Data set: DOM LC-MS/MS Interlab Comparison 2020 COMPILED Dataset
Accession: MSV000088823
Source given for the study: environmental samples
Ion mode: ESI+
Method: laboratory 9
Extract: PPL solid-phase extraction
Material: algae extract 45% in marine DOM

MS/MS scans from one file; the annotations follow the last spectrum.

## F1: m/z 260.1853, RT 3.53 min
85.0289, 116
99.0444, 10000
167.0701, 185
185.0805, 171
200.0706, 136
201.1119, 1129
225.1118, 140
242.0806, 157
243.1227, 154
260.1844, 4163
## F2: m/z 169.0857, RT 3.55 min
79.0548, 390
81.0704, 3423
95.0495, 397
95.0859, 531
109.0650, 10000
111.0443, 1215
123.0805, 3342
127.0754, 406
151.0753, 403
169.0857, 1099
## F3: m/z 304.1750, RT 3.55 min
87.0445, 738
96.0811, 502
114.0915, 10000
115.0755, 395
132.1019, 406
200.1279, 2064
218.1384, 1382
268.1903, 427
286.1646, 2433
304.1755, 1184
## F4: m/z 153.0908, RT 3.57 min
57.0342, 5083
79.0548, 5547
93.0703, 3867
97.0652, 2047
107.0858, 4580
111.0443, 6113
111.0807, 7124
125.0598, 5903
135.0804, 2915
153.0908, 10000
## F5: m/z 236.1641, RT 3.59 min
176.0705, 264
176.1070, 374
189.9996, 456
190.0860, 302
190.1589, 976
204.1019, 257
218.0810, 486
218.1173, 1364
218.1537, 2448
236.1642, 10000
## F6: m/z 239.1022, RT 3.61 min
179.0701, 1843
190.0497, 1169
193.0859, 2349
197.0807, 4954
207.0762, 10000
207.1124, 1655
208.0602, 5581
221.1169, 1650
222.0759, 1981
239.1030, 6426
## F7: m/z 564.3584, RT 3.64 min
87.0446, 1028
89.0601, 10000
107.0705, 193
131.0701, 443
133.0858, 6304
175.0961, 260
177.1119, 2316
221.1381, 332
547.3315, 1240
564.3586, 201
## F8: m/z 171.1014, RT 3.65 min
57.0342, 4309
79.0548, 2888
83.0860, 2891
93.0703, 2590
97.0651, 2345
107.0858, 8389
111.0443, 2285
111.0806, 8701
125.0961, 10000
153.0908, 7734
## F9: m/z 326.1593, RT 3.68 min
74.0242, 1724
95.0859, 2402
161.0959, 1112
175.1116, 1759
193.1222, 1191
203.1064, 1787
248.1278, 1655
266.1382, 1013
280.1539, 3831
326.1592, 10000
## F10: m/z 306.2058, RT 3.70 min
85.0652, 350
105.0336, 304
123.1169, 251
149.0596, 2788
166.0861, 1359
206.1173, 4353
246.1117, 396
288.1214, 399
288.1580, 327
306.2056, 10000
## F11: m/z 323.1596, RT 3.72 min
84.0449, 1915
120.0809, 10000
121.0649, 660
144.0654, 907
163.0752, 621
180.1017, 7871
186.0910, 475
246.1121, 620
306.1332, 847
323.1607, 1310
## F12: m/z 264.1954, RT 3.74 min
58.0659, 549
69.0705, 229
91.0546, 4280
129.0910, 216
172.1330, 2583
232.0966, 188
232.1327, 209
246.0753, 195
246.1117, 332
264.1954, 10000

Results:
F1 (260.1853): The ion is C13H26NO4+.
Annotated peaks: m/z 99.0444 C5H7O2+; m/z 201.1119 C10H17O4+ loss of C3H9N; m/z 260.1844 precursor
F2 (169.0857): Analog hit: Vanylglycol | COc1cc(C(O)CO)ccc1O | [M+H-H2O]+ | delta +2.0157 | +H2. Ion formula C9H13O3+. Most simply two more hydrogens (a reduced form), position undetermined. Treat the relationship as a lead only.
Annotated peaks: m/z 79.0548 C6H7+ loss of C3H6O3; m/z 81.0704 C6H9+ loss of C3H4O3; m/z 95.0495 C6H7O+ loss of C3H6O2; m/z 109.0650 C7H9O+ loss of C2H4O2; m/z 111.0443 C6H7O2+ loss of C3H6O; m/z 123.0805 C8H11O+ loss of CH2O2; m/z 127.0754 C7H11O2+ loss of C2H2O; m/z 151.0753 C9H11O2+ loss of H2O; m/z 169.0857 precursor
F3 (304.1750): Ion C14H26NO6+, likely [M+H]+ of C14H25NO6; structure open. Likely class: Fatty Acyls.
Annotated peaks: m/z 87.0445 C4H7O2+; m/z 96.0811 C6H10N+; m/z 114.0915 C6H12NO+; m/z 132.1019 C6H14NO2+; m/z 200.1279 C10H18NO3+; m/z 218.1384 C10H20NO4+ loss of C4H6O2; m/z 286.1646 C14H24NO5+ loss of H2O; m/z 304.1755 precursor
F4 (153.0908): The ion is C9H13O2+.
Annotated peaks: m/z 57.0342 C3H5O+ loss of C6H8O; m/z 79.0548 C6H7+ loss of C3H6O2; m/z 93.0703 C7H9+ loss of C2H4O2; m/z 97.0652 C6H9O+ loss of C3H4O; m/z 107.0858 C8H11+ loss of CH2O2; m/z 111.0443 C6H7O2+ loss of C3H6; m/z 111.0807 C7H11O+ loss of C2H2O; m/z 125.0598 C7H9O2+ loss of C2H4; m/z 135.0804 C9H11O+ loss of H2O; m/z 153.0908 precursor
F5 (236.1641): The ion is C14H22NO2+.
Annotated peaks: m/z 176.1070 C11H14NO+ loss of C3H8O; m/z 190.1589 C13H20N+ loss of CH2O2; m/z 218.1537 C14H20NO+ loss of H2O; m/z 236.1642 precursor
F6 (239.1022): The ion is C11H15N2O4+.
Annotated peaks: m/z 179.0701 C10H11O3+ loss of CH4N2O; m/z 190.0497 C10H8NO3+ loss of CH7NO; m/z 197.0807 C10H13O4+ loss of CH2N2; m/z 207.0762 C10H11N2O3+ loss of CH4O; m/z 208.0602 C10H10NO4+ loss of CH5N; m/z 222.0759 C11H12NO4+ loss of NH3; m/z 239.1030 precursor
F7 (564.3584): Putatively dodecaethylene glycol (C24H50O13, [M+NH4]+): OCCOCCOCCOCCOCCOCCOCCOCCOCCOCCOCCOCCO. Belongs to Organic oxygen compounds / Organooxygen compounds.
Annotated peaks: m/z 87.0446 C4H7O2+; m/z 89.0601 C4H9O2+ from *CCOCCO; m/z 131.0701 C6H11O3+; m/z 133.0858 C6H13O3+ from *CCOCCOCCO; m/z 175.0961 C8H15O4+; m/z 177.1119 C8H17O4+ from *CCOCCOCCOCCO; m/z 221.1381 C10H21O5+ from *CCOCCOCCOCCOCCO; m/z 564.3586 precursor
F8 (171.1014): Ion C9H15O3+, likely [M+H]+ of C9H14O3; structure open.
Annotated peaks: m/z 57.0342 C3H5O+; m/z 79.0548 C6H7+ loss of C3H8O3; m/z 83.0860 C6H11+ loss of C3H4O3; m/z 93.0703 C7H9+ loss of C2H6O3; m/z 97.0651 C6H9O+ loss of C3H6O2; m/z 107.0858 C8H11+ loss of CH2O2 + H2O; m/z 111.0443 C6H7O2+ loss of C3H8O; m/z 111.0806 C7H11O+ loss of C2H4O2; m/z 125.0961 C8H13O+ loss of CH2O2; m/z 153.0908 C9H13O2+ loss of H2O
F9 (326.1593): Ion C16H24NO6+, likely [M+H]+ of C16H23NO6; structure open. Likely class: Carboxylic acids and derivatives.
Annotated peaks: m/z 74.0242 C2H4NO2+; m/z 95.0859 C7H11+; m/z 161.0959 C11H13O+; m/z 175.1116 C12H15O+; m/z 193.1222 C12H17O2+; m/z 203.1064 C13H15O2+; m/z 248.1278 C14H18NO3+ loss of C2H6O3; m/z 266.1382 C14H20NO4+ loss of C2H4O2; m/z 280.1539 C15H22NO4+ loss of CH2O2; m/z 326.1592 precursor
Chance of each structure for C16H23NO6 [M+H]+: COC(=O)C(C)C=CC=C(C)C1CNC(C(=O)O)C1CC(=O)O (in silico) 0.08; CC(=CC=CC(C)(C)C(=O)O)C1CNC(C(=O)O)C1CC(=O)O 0.04; COC(=O)C1NCC(C(C)=CC=CC(C)C(=O)O)C1CC(=O)O (in silico) 0.03; COC(=O)CC1C(C(C)=CC=CC(C)C(=O)O)CNC1C(=O)O (in silico) 0.03; something else 0.82
F10 (306.2058): Ion C18H28NO3+, likely [M+H]+ of C18H27NO3; structure open. Likely class: Benzene and substituted derivatives.
Annotated peaks: m/z 85.0652 C5H9O+; m/z 105.0336 C7H5O+; m/z 123.1169 C9H15+; m/z 149.0596 C9H9O2+; m/z 166.0861 C9H12NO2+; m/z 206.1173 C12H16NO2+; m/z 306.2056 precursor
Chance of each structure for C18H27NO3 [M+H]+: CC1(C)CC(O)CC(C)(C)N1CCOC(=O)c1ccccc1 (in silico) 0.20; something else 0.80
F11 (323.1596): Ion C16H23N2O5+, likely [M+H]+ of C16H22N2O5; structure open. Likely class: Carboxylic acids and derivatives.
Annotated peaks: m/z 84.0449 C4H6NO+; m/z 120.0809 C8H10N+; m/z 121.0649 C8H9O+; m/z 144.0654 C6H10NO3+; m/z 163.0752 C10H11O2+; m/z 180.1017 C10H14NO2+; m/z 186.0910 C12H12NO+; m/z 246.1121 C14H16NO3+ loss of C2H7NO2; m/z 306.1332 C16H20NO5+ loss of NH3; m/z 323.1607 precursor
Chance of each structure for C16H22N2O5 [M+H]+: COC(=O)C(N)CCC(=O)NC(Cc1ccccc1)C(=O)OC (in silico) 0.19; something else 0.81
F12 (264.1954): Ion C16H26NO2+, likely [M]+ of C16H26NO2; structure open.
Annotated peaks: m/z 58.0659 C3H8N+; m/z 69.0705 C5H9+; m/z 91.0546 C7H7+; m/z 129.0910 C7H13O2+; m/z 172.1330 C9H18NO2+ loss of C7H8; m/z 264.1954 precursor
Chance of each structure: COC(=O)CCCCC[N+](C)(C)Cc1ccccc1 as [M]+ (in silico) 0.21; methyl 6-[benzyl(ethyl)amino]hexanoate, CCN(CCCCCC(=O)OC)Cc1ccccc1 as [M+H]+ 0.09; something else 0.70
